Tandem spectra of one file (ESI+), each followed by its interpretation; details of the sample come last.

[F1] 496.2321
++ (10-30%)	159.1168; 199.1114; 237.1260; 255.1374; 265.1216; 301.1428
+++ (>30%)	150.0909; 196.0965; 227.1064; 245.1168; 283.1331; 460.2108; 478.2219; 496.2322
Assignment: Ion formula C28H34NO7+; adduct and structure open. (p = 0.92). tR 319 s.
Peak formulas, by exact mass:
  m/z 150.0909 C9H12NO+
  m/z 159.1168 C12H15+
  m/z 196.0965 C10H14NO3+
  m/z 199.1114 C14H15O+
  m/z 227.1064 C15H15O2+
  m/z 237.1260 C17H17O+
  m/z 245.1168 C15H17O3+
  m/z 255.1374 C17H19O2+
  m/z 265.1216 C18H17O2+
  m/z 283.1331 C18H19O3+
  m/z 301.1428 C18H21O4+
  m/z 460.2108 C28H30NO5+
  m/z 478.2219 C28H32NO6+
  m/z 496.2322 precursor

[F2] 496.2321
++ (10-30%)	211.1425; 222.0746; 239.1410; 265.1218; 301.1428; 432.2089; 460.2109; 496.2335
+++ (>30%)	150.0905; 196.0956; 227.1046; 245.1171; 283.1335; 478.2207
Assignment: Ion formula C28H34NO7+; adduct and structure open. (p = 0.92). tR 330 s.
Peak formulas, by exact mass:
  m/z 150.0905 C9H12NO+
  m/z 196.0956 C10H14NO3+
  m/z 222.0746 C11H12NO4+
  m/z 245.1171 C15H17O3+
  m/z 265.1218 C18H17O2+
  m/z 301.1428 C18H21O4+
  m/z 460.2109 C28H30NO5+
  m/z 478.2207 C28H32NO6+
  m/z 496.2335 precursor

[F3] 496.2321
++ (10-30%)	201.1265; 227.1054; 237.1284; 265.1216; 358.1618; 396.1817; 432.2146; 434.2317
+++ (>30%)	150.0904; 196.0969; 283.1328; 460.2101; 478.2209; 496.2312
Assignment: Ion formula C28H34NO7+; adduct and structure open. (p = 0.92). tR 332 s.
Peak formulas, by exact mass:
  m/z 150.0904 C9H12NO+
  m/z 196.0969 C10H14NO3+
  m/z 201.1265 C14H17O+
  m/z 227.1054 C15H15O2+
  m/z 265.1216 C18H17O2+
  m/z 283.1328 C18H19O3+
  m/z 432.2146 C27H30NO4+
  m/z 434.2317 C27H32NO4+
  m/z 460.2101 C28H30NO5+
  m/z 478.2209 C28H32NO6+
  m/z 496.2312 precursor

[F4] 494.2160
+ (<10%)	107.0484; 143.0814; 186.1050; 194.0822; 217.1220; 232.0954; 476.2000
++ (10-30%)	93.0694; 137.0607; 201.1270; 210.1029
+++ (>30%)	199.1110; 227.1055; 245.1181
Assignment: Ion formula C28H32NO7+; adduct and structure open. (p = 0.91). tR 314 s.
Peak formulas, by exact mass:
  m/z 93.0694 C7H9+
  m/z 107.0484 C7H7O+
  m/z 199.1110 C14H15O+
  m/z 201.1270 C14H17O+
  m/z 210.1029 C15H14O+•
  m/z 217.1220 C14H17O2+
  m/z 227.1055 C15H15O2+
  m/z 232.0954 C13H14NO3+

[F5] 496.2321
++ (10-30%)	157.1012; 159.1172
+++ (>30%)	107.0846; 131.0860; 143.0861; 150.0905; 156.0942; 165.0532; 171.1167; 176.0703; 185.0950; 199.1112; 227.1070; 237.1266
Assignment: Ion formula C28H34NO7+; adduct and structure open. (p = 0.91). tR 329 s.
Peak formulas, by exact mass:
  m/z 107.0846 C8H11+
  m/z 131.0860 C10H11+
  m/z 143.0861 C11H11+
  m/z 150.0905 C9H12NO+
  m/z 157.1012 C12H13+
  m/z 159.1172 C12H15+
  m/z 171.1167 C13H15+
  m/z 176.0703 C10H10NO2+
  m/z 185.0950 C13H13O+
  m/z 199.1112 C14H15O+
  m/z 227.1070 C15H15O2+
  m/z 237.1266 C17H17O+

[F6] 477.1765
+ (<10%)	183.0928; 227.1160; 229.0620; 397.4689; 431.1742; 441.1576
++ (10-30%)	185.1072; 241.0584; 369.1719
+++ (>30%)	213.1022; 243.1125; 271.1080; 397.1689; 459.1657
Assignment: C25H25N4O6+; most likely C25H24N4O6 as [M+H]+. No structure assigned. Class: Carboxylic acids and derivatives. (p = 0.99). tR 313 s.
Structure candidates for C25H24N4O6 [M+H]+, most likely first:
  CC(=O)c1nc2ccccc2c(=O)n1C(CC1(O)c2ccccc2N2C(=O)C(C)(C)NC21)C(=O)O: 0.23
  something else: 0.77
Peak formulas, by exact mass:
  m/z 185.1072 C12H13N2+
  m/z 213.1022 C13H13N2O+
  m/z 241.0584 C10H11NO6+•
  m/z 243.1125 C14H15N2O2+
  m/z 271.1080 C15H15N2O3+
  m/z 459.1657 C25H23N4O5+

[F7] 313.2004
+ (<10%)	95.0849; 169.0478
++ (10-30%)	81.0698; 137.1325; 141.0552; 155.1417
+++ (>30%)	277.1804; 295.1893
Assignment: C17H29O5+; most likely C17H28O5 as [M+H]+. No structure assigned. Class: Fatty Acyls. (p = 0.97). tR 323 s.
Structure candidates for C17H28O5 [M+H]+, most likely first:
  CCCCCCCC(O)CC(O)Cc1cc(O)c(C)c(=O)o1: 0.18
  something else: 0.82
Peak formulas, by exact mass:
  m/z 81.0698 C6H9+
  m/z 95.0849 C7H11+
  m/z 137.1325 C10H17+
  m/z 141.0552 C7H9O3+
  m/z 155.1417 C10H19O+
  m/z 295.1893 C17H27O4+

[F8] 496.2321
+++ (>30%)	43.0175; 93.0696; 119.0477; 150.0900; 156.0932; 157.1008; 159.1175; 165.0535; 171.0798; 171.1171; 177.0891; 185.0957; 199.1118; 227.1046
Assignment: Ion formula C28H34NO7+; adduct and structure open. (p = 0.91). tR 330 s.
Peak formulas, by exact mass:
  m/z 43.0175 C2H3O+
  m/z 93.0696 C7H9+
  m/z 150.0900 C9H12NO+
  m/z 156.0932 C12H12+•
  m/z 157.1008 C12H13+
  m/z 165.0535 C9H9O3+
  m/z 171.0798 C12H11O+
  m/z 171.1171 C13H15+
  m/z 185.0957 C13H13O+
  m/z 199.1118 C14H15O+

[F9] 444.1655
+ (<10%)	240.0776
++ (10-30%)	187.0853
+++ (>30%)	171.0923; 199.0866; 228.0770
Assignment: C24H22N5O4+; most likely C24H21N5O4 as [M+H]+. No structure assigned. (p = 0.94). tR 319 s.
Structure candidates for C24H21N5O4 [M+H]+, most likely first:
  BRD-K35234321-001-01-9, CC1C(=O)N2c3ccccc3C3(O)CC4C(=O)NC(C)(c5nc6ccccc6c(=O)n54)N1C23: 0.30
  CC1NC2N(C1=O)c1ccccc1C21CC2c3nc4ccccc4c(=O)n3C(O1)C(=O)N2C: 0.04
  Fumiquinazoline, CC1NC2N(C1=O)c1ccccc1C21CC2C(=O)NC(C)(O1)c1nc3ccccc3c(=O)n12: 0.03
  something else: 0.63
Peak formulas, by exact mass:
  m/z 187.0853 C11H11N2O+
  m/z 199.0866 C12H11N2O+
  m/z 228.0770 C12H10N3O2+

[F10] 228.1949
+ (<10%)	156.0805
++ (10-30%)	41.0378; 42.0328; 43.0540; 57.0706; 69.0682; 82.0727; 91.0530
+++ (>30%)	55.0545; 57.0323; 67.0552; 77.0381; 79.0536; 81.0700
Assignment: C13H26NO2+; most likely C13H25NO2 as [M+H]+. No structure assigned. (p = 0.94). tR 327 s.
Structure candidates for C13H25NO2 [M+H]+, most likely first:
  13-oxotridecanamide, NC(=O)CCCCCCCCCCCC=O: 0.14
  12-oxotridecanamide, CC(=O)CCCCCCCCCCC(N)=O: 0.06
  something else: 0.80
Peak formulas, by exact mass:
  m/z 41.0378 C3H5+
  m/z 42.0328 C2H4N+
  m/z 43.0540 C3H7+
  m/z 55.0545 C4H7+
  m/z 57.0706 C4H9+
  m/z 77.0381 C6H5+
  m/z 79.0536 C6H7+
  m/z 81.0700 C6H9+
  m/z 91.0530 C7H7+

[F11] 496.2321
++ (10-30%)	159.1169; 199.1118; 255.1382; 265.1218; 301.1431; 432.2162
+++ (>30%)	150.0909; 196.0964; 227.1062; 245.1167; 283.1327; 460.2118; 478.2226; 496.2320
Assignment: Ion formula C28H34NO7+; adduct and structure open. (p = 0.92). tR 321 s.
Peak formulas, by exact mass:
  m/z 150.0909 C9H12NO+
  m/z 159.1169 C12H15+
  m/z 196.0964 C10H14NO3+
  m/z 199.1118 C14H15O+
  m/z 227.1062 C15H15O2+
  m/z 245.1167 C15H17O3+
  m/z 255.1382 C17H19O2+
  m/z 265.1218 C18H17O2+
  m/z 283.1327 C18H19O3+
  m/z 301.1431 C18H21O4+
  m/z 432.2162 C27H30NO4+
  m/z 460.2118 C28H30NO5+
  m/z 478.2226 C28H32NO6+
  m/z 496.2320 precursor

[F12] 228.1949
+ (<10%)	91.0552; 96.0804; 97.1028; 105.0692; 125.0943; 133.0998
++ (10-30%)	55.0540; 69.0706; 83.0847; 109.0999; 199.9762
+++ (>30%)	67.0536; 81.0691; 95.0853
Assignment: Ion formula C13H26NO2+; adduct and structure open. (p = 1.00). tR 322 s.
Peak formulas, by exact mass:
  m/z 55.0540 C4H7+
  m/z 67.0536 C5H7+
  m/z 69.0706 C5H9+
  m/z 81.0691 C6H9+
  m/z 83.0847 C6H11+
  m/z 95.0853 C7H11+
  m/z 96.0804 C6H10N+
  m/z 105.0692 C8H9+
  m/z 109.0999 C8H13+
  m/z 133.0998 C10H13+

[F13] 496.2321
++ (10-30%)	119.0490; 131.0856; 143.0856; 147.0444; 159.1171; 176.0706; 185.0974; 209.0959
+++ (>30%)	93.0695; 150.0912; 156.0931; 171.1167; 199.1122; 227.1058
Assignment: Ion formula C28H34NO7+; adduct and structure open. (p = 0.91). tR 323 s.
Peak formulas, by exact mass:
  m/z 93.0695 C7H9+
  m/z 119.0490 C8H7O+
  m/z 131.0856 C10H11+
  m/z 143.0856 C11H11+
  m/z 147.0444 C9H7O2+
  m/z 150.0912 C9H12NO+
  m/z 156.0931 C12H12+•
  m/z 159.1171 C12H15+
  m/z 171.1167 C13H15+
  m/z 176.0706 C10H10NO2+
  m/z 199.1122 C14H15O+
  m/z 209.0959 C15H13O+
  m/z 227.1058 C15H15O2+

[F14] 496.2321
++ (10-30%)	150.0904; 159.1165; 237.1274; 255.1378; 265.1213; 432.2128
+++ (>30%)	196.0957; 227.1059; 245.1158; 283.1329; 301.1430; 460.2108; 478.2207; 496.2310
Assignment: Ion formula C28H34NO7+; adduct and structure open. (p = 0.92). tR 324 s.
Peak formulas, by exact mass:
  m/z 150.0904 C9H12NO+
  m/z 159.1165 C12H15+
  m/z 196.0957 C10H14NO3+
  m/z 227.1059 C15H15O2+
  m/z 237.1274 C17H17O+
  m/z 245.1158 C15H17O3+
  m/z 255.1378 C17H19O2+
  m/z 265.1213 C18H17O2+
  m/z 283.1329 C18H19O3+
  m/z 301.1430 C18H21O4+
  m/z 432.2128 C24H32O7+•
  m/z 460.2108 C28H30NO5+
  m/z 478.2207 C28H32NO6+
  m/z 496.2310 precursor

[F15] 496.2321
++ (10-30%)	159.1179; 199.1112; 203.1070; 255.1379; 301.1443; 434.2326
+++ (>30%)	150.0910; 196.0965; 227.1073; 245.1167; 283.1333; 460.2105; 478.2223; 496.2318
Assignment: Ion formula C28H34NO7+; adduct and structure open. (p = 0.92). tR 325 s.
Peak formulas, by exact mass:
  m/z 150.0910 C9H12NO+
  m/z 196.0965 C10H14NO3+
  m/z 199.1112 C14H15O+
  m/z 203.1070 C13H15O2+
  m/z 245.1167 C15H17O3+
  m/z 255.1379 C17H19O2+
  m/z 301.1443 C21H19NO+•
  m/z 434.2326 C27H32NO4+
  m/z 460.2105 C28H30NO5+
  m/z 478.2223 C28H32NO6+
  m/z 496.2318 precursor

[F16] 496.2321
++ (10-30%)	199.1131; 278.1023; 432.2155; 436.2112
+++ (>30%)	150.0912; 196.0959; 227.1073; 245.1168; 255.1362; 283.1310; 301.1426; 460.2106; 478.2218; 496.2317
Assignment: Ion formula C28H34NO7+; adduct and structure open. (p = 0.92). tR 329 s.
Peak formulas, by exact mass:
  m/z 150.0912 C9H12NO+
  m/z 196.0959 C10H14NO3+
  m/z 245.1168 C15H17O3+
  m/z 278.1023 C14H16NO5+
  m/z 301.1426 C18H21O4+
  m/z 432.2155 C27H30NO4+
  m/z 436.2112 C26H30NO5+
  m/z 460.2106 C28H30NO5+
  m/z 478.2218 C28H32NO6+
  m/z 496.2317 precursor

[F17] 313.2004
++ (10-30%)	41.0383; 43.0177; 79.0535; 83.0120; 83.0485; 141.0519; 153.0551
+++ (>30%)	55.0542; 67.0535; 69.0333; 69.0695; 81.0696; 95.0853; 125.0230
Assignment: C17H29O5+; most likely C17H28O5 as [M+H]+. No structure assigned. (p = 0.96). tR 324 s.
Peak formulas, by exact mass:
  m/z 41.0383 C3H5+
  m/z 43.0177 C2H3O+
  m/z 55.0542 C4H7+
  m/z 67.0535 C5H7+
  m/z 69.0333 C4H5O+
  m/z 69.0695 C5H9+
  m/z 79.0535 C6H7+
  m/z 81.0696 C6H9+
  m/z 83.0120 C4H3O2+
  m/z 83.0485 C5H7O+
  m/z 95.0853 C7H11+
  m/z 125.0230 C6H5O3+
  m/z 153.0551 C8H9O3+

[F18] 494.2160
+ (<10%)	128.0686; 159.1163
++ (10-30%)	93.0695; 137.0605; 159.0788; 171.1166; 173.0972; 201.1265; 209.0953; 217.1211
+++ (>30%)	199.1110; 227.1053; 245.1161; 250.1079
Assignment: Ion formula C28H32NO7+; adduct and structure open. (p = 0.91). tR 326 s.
Peak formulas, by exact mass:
  m/z 93.0695 C7H9+
  m/z 159.1163 C12H15+
  m/z 171.1166 C13H15+
  m/z 199.1110 C14H15O+
  m/z 201.1265 C14H17O+
  m/z 209.0953 C15H13O+
  m/z 217.1211 C14H17O2+
  m/z 227.1053 C15H15O2+
  m/z 245.1161 C15H17O3+

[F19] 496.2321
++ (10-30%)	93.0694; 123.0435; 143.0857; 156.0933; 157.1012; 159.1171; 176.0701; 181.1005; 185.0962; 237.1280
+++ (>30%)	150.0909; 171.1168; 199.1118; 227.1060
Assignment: Ion formula C28H34NO7+; adduct and structure open. (p = 0.91). tR 321 s.
Peak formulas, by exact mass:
  m/z 93.0694 C7H9+
  m/z 123.0435 C7H7O2+
  m/z 143.0857 C11H11+
  m/z 150.0909 C9H12NO+
  m/z 156.0933 C12H12+•
  m/z 157.1012 C12H13+
  m/z 159.1171 C12H15+
  m/z 171.1168 C13H15+
  m/z 176.0701 C10H10NO2+
  m/z 181.1005 C14H13+
  m/z 185.0962 C13H13O+
  m/z 199.1118 C14H15O+
  m/z 227.1060 C15H15O2+

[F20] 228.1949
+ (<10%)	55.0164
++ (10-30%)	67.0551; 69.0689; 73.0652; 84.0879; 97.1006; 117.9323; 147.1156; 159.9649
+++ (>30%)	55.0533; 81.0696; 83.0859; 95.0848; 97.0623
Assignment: Ion formula C13H26NO2+; adduct and structure open. (p = 1.00). tR 327 s.
Peak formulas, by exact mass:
  m/z 55.0533 C4H7+
  m/z 69.0689 C5H9+
  m/z 73.0652 C4H9O+
  m/z 81.0696 C6H9+
  m/z 83.0859 C6H11+
  m/z 95.0848 C7H11+
  m/z 97.1006 C7H13+
  m/z 147.1156 C11H15+

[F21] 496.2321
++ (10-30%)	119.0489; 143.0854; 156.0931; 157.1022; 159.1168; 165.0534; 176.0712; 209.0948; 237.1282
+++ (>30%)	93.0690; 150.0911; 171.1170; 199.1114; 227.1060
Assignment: Ion formula C28H34NO7+; adduct and structure open. (p = 0.91). tR 324 s.
Peak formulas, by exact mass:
  m/z 93.0690 C7H9+
  m/z 119.0489 C8H7O+
  m/z 143.0854 C11H11+
  m/z 150.0911 C9H12NO+
  m/z 156.0931 C12H12+•
  m/z 159.1168 C12H15+
  m/z 165.0534 C9H9O3+
  m/z 171.1170 C13H15+
  m/z 199.1114 C14H15O+
  m/z 209.0948 C15H13O+
  m/z 227.1060 C15H15O2+

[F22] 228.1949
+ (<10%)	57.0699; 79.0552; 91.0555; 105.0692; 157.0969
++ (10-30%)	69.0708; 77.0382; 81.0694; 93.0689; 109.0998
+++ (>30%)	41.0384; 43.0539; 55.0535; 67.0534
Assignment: Ion formula C13H26NO2+; adduct and structure open. (p = 0.99). tR 322 s.
Peak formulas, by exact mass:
  m/z 41.0384 C3H5+
  m/z 43.0539 C3H7+
  m/z 55.0535 C4H7+
  m/z 57.0699 C4H9+
  m/z 67.0534 C5H7+
  m/z 77.0382 C6H5+
  m/z 81.0694 C6H9+
  m/z 93.0689 C7H9+
  m/z 105.0692 C8H9+

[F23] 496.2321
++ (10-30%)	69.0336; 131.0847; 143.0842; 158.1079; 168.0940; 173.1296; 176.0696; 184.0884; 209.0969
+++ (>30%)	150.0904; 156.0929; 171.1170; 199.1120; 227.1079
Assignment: Ion formula C28H34NO7+; adduct and structure open. (p = 0.91). tR 317 s.
Peak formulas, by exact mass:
  m/z 69.0336 C4H5O+
  m/z 131.0847 C10H11+
  m/z 143.0842 C11H11+
  m/z 150.0904 C9H12NO+
  m/z 156.0929 C12H12+•
  m/z 158.1079 C12H14+•
  m/z 171.1170 C13H15+
  m/z 176.0696 C10H10NO2+
  m/z 184.0884 C13H12O+•
  m/z 199.1120 C14H15O+

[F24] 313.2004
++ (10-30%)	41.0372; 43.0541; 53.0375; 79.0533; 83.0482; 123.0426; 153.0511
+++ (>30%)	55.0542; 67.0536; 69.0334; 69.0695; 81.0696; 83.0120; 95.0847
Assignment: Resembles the [M+H]+ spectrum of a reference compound (Cc1c(O)cc(CC(O)C(C)C(O)C(C)C)oc1=O, m/z 271.1540); the precursor differs by +C3H6. Formula C17H28O5, [M+H]+. Treat the relationship as a lead only. tR 325 s.
Peak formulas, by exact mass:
  m/z 43.0541 C3H7+
  m/z 53.0375 C4H5+
  m/z 55.0542 C4H7+
  m/z 67.0536 C5H7+
  m/z 69.0334 C4H5O+
  m/z 69.0695 C5H9+
  m/z 79.0533 C6H7+
  m/z 81.0696 C6H9+
  m/z 83.0120 C4H3O2+
  m/z 83.0482 C5H7O+
  m/z 95.0847 C7H11+

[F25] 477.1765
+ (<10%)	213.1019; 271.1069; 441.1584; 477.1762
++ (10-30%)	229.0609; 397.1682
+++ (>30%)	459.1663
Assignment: C25H25N4O6+; most likely C25H24N4O6 as [M+H]+. No structure assigned. (p = 0.98). tR 312 s.
Peak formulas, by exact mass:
  m/z 213.1019 C13H13N2O+
  m/z 229.0609 C12H9N2O3+
  m/z 271.1069 C15H15N2O3+
  m/z 459.1663 C25H23N4O5+
  m/z 477.1762 precursor

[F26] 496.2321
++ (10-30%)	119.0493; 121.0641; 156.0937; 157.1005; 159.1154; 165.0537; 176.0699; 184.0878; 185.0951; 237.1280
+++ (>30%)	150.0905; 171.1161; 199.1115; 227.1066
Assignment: Ion formula C28H34NO7+; adduct and structure open. (p = 0.91). tR 325 s.
Peak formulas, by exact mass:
  m/z 119.0493 C8H7O+
  m/z 121.0641 C8H9O+
  m/z 150.0905 C9H12NO+
  m/z 156.0937 C12H12+•
  m/z 157.1005 C12H13+
  m/z 165.0537 C9H9O3+
  m/z 171.1161 C13H15+
  m/z 176.0699 C10H10NO2+
  m/z 184.0878 C13H12O+•
  m/z 185.0951 C13H13O+
  m/z 199.1115 C14H15O+
  m/z 227.1066 C15H15O2+

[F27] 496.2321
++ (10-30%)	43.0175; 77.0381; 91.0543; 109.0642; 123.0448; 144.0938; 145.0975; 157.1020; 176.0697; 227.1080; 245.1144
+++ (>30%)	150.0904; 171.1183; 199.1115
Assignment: Ion formula C28H34NO7+; adduct and structure open. (p = 0.91). tR 332 s.
Peak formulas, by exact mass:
  m/z 43.0175 C2H3O+
  m/z 77.0381 C6H5+
  m/z 91.0543 C7H7+
  m/z 109.0642 C7H9O+
  m/z 144.0938 C11H12+•
  m/z 150.0904 C9H12NO+
  m/z 176.0697 C10H10NO2+
  m/z 199.1115 C14H15O+

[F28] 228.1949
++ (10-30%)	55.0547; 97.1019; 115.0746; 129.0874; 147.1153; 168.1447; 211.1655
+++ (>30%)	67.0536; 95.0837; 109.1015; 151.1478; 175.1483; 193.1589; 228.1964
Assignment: Ion formula C13H26NO2+; adduct and structure open. (p = 0.99). tR 327 s.
Peak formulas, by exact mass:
  m/z 55.0547 C4H7+
  m/z 67.0536 C5H7+
  m/z 109.1015 C8H13+
  m/z 115.0746 C6H11O2+
  m/z 151.1478 C11H19+
  m/z 175.1483 C13H19+
  m/z 193.1589 C13H21O+
  m/z 228.1964 precursor

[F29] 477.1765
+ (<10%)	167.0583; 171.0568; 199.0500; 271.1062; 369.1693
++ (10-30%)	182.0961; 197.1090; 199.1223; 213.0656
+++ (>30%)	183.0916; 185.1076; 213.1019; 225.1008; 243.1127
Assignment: C25H25N4O6+; most likely C25H24N4O6 as [M+H]+. No structure assigned. (p = 0.93). tR 312 s.
Structure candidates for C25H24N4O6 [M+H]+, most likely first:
  CC(=O)c1nc2ccccc2c(=O)n1C(CC1(O)c2ccccc2N2C(=O)C(C)(C)NC21)C(=O)O: 0.17
  something else: 0.83
Peak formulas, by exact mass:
  m/z 182.0961 C13H12N+
  m/z 183.0916 C12H11N2+
  m/z 185.1076 C12H13N2+
  m/z 199.0500 C11H7N2O2+
  m/z 199.1223 C13H15N2+
  m/z 213.0656 C12H9N2O2+
  m/z 213.1019 C13H13N2O+
  m/z 225.1008 C14H13N2O+
  m/z 243.1127 C14H15N2O2+
  m/z 271.1062 C15H15N2O3+

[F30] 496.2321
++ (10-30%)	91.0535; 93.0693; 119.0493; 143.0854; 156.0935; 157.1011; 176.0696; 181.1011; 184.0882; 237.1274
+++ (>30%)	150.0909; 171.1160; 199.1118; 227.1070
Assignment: Ion formula C28H34NO7+; adduct and structure open. (p = 0.91). tR 320 s.
Peak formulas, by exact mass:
  m/z 91.0535 C7H7+
  m/z 93.0693 C7H9+
  m/z 119.0493 C8H7O+
  m/z 143.0854 C11H11+
  m/z 150.0909 C9H12NO+
  m/z 156.0935 C12H12+•
  m/z 157.1011 C12H13+
  m/z 171.1160 C13H15+
  m/z 176.0696 C10H10NO2+
  m/z 181.1011 C14H13+
  m/z 184.0882 C13H12O+•
  m/z 199.1118 C14H15O+
  m/z 227.1070 C15H15O2+
  m/z 237.1274 C17H17O+

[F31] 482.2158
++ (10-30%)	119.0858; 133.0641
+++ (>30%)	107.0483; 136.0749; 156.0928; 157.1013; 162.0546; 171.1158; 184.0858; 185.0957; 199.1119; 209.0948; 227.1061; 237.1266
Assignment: Ion formula C27H32NO7+; adduct and structure open. (p = 0.95). tR 311 s.
Peak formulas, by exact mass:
  m/z 107.0483 C7H7O+
  m/z 119.0858 C9H11+
  m/z 133.0641 C9H9O+
  m/z 136.0749 C8H10NO+
  m/z 156.0928 C12H12+•
  m/z 157.1013 C12H13+
  m/z 162.0546 C9H8NO2+
  m/z 171.1158 C13H15+
  m/z 185.0957 C13H13O+
  m/z 199.1119 C14H15O+
  m/z 209.0948 C15H13O+
  m/z 227.1061 C15H15O2+
  m/z 237.1266 C17H17O+

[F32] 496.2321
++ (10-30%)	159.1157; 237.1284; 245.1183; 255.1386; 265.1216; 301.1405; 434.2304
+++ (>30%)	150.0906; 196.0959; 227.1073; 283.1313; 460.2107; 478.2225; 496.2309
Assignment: Ion formula C28H34NO7+; adduct and structure open. (p = 0.92). tR 327 s.
Peak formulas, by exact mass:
  m/z 150.0906 C9H12NO+
  m/z 159.1157 C12H15+
  m/z 196.0959 C10H14NO3+
  m/z 265.1216 C18H17O2+
  m/z 283.1313 C18H19O3+
  m/z 434.2304 C27H32NO4+
  m/z 460.2107 C28H30NO5+
  m/z 478.2225 C28H32NO6+
  m/z 496.2309 precursor

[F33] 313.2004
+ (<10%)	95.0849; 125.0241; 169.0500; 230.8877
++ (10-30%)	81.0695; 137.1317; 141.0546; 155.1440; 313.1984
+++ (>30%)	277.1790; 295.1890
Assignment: C17H29O5+; most likely C17H28O5 as [M+H]+. No structure assigned. (p = 0.96). tR 324 s.
Structure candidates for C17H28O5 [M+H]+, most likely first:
  CCCCCCCC(O)CC(O)Cc1cc(O)c(C)c(=O)o1: 0.18
  something else: 0.82
Peak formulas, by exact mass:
  m/z 81.0695 C6H9+
  m/z 95.0849 C7H11+
  m/z 137.1317 C10H17+
  m/z 141.0546 C7H9O3+
  m/z 169.0500 C8H9O4+
  m/z 277.1790 C17H25O3+
  m/z 295.1890 C17H27O4+
  m/z 313.1984 precursor

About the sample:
Source: Penicillium atrosanguineum
Acquired on: 6545 Q-TOF LC/MS
Study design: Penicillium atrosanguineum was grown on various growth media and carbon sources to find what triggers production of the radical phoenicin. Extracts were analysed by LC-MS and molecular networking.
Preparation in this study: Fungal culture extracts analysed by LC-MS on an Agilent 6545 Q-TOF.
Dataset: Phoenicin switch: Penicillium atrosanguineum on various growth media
